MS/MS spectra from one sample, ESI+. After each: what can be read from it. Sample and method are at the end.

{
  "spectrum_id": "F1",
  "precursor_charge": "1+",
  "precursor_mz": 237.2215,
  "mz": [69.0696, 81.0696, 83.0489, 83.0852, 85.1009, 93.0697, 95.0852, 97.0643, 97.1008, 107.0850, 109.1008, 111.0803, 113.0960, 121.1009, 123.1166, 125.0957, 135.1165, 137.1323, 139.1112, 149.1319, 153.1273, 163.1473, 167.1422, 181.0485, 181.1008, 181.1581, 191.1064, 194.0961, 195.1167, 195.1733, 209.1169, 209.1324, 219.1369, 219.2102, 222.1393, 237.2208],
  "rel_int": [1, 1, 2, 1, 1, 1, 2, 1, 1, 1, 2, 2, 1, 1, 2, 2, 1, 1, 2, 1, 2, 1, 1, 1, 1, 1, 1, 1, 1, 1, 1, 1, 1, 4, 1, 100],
  "assignment": ["C5H9+", "C6H9+", "C5H7O+", "C6H11+", "C6H13+", "C7H9+", "C7H11+", "C6H9O+", "C7H13+", "C8H11+", "C8H13+", "C7H11O+", "C7H13O+", "C9H13+", "C9H15+", "C8H13O+", "C10H15+", "C10H17+", "C9H15O+ (C7H14 lost)", "C11H17+ (C5H12O lost)", "C10H17O+ (C6H12 lost)", "C12H19+ (C4H10O lost)", "C11H19O+ (C5H10 lost)", "", "", "C12H21O+ (C4H8 lost)", "", "", "", "C13H23O+ (C3H6 lost)", "", "", "", "C16H27+ (H2O lost)", "", "C16H29O+ (precursor)"]
}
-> Ion formula C16H29O+; adduct and structure open. Estimated probability 1.00. RT = 10.4 min

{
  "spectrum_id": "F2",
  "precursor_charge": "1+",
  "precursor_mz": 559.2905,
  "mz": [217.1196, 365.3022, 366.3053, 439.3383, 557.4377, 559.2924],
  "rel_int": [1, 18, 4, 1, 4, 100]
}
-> Not annotated. RT = 11.7 min

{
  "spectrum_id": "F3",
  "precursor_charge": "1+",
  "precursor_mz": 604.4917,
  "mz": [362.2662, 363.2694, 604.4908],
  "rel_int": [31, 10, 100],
  "assignment": ["C20H37NNaO3+", "", "C35H67NNaO5+ (precursor)"]
}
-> Ion C35H67NNaO5+, likely [M+Na]+ of C35H67NO5; structure open. Likely class: Carboxylic acids and derivatives. This ion alone may not settle the call. Estimated probability 0.92. RT = 11.2 min

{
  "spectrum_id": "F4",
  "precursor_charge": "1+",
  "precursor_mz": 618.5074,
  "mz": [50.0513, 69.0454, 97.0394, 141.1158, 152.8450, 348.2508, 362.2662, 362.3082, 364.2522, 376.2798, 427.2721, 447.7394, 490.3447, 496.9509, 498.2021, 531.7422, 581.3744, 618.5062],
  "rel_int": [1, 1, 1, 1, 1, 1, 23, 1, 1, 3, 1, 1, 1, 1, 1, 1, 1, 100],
  "assignment": ["", "", "", "", "", "C19H35NNaO3+", "C20H37NNaO3+", "", "", "", "", "", "", "", "", "", "", "C36H69NNaO5+ (precursor)"]
}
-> Ion C36H69NNaO5+, likely [M+Na]+ of C36H69NO5; structure open. Likely class: Carboxylic acids and derivatives. This ion alone may not settle the call. Estimated probability 0.92. RT = 12.4 min

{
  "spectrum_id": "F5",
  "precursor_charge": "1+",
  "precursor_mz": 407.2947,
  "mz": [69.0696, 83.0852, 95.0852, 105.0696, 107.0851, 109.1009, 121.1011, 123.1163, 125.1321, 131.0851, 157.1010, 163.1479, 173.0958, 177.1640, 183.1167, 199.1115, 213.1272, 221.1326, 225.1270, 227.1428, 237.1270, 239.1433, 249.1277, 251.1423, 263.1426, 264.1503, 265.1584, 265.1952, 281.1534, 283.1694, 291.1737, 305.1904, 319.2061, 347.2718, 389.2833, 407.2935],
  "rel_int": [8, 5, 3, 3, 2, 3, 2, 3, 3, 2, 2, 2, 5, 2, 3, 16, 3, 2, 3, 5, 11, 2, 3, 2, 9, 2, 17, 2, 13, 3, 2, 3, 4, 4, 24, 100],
  "assignment": ["C5H9+", "C6H11+", "C7H11+", "C8H9+", "C8H11+", "C8H13+", "C9H13+", "C9H15+", "C9H17+", "C10H11+", "C12H13+", "C12H19+", "C12H13O+", "C13H21+", "C14H15+", "C14H15O+", "C15H17O+", "C17H17+", "C16H17O+", "C16H19O+", "C17H17O+", "", "", "C18H19O+", "C19H19O+", "", "C19H21O+", "C20H25+", "C19H21O2+", "", "C21H23O+", "", "", "C26H35+ (C2H4O2 lost)", "C28H37O+ (H2O lost)", "C28H39O2+ (precursor)"]
}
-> Ion formula C28H39O2+; adduct and structure open. Estimated probability 0.97. RT = 10.6 min

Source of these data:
Source given for the study: environmental samples
Mass spectrometer: LTQ Orbitrap Elite
Study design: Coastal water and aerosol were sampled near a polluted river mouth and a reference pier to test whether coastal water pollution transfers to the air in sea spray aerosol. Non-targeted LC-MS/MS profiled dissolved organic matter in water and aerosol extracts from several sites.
Setting: surf zone
Method: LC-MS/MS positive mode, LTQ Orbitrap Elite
Extract: PPL solid-phase extraction
Latitude and longitude as deposited: 32.87 N, 117.26 W
Material: seawater or river water
Title: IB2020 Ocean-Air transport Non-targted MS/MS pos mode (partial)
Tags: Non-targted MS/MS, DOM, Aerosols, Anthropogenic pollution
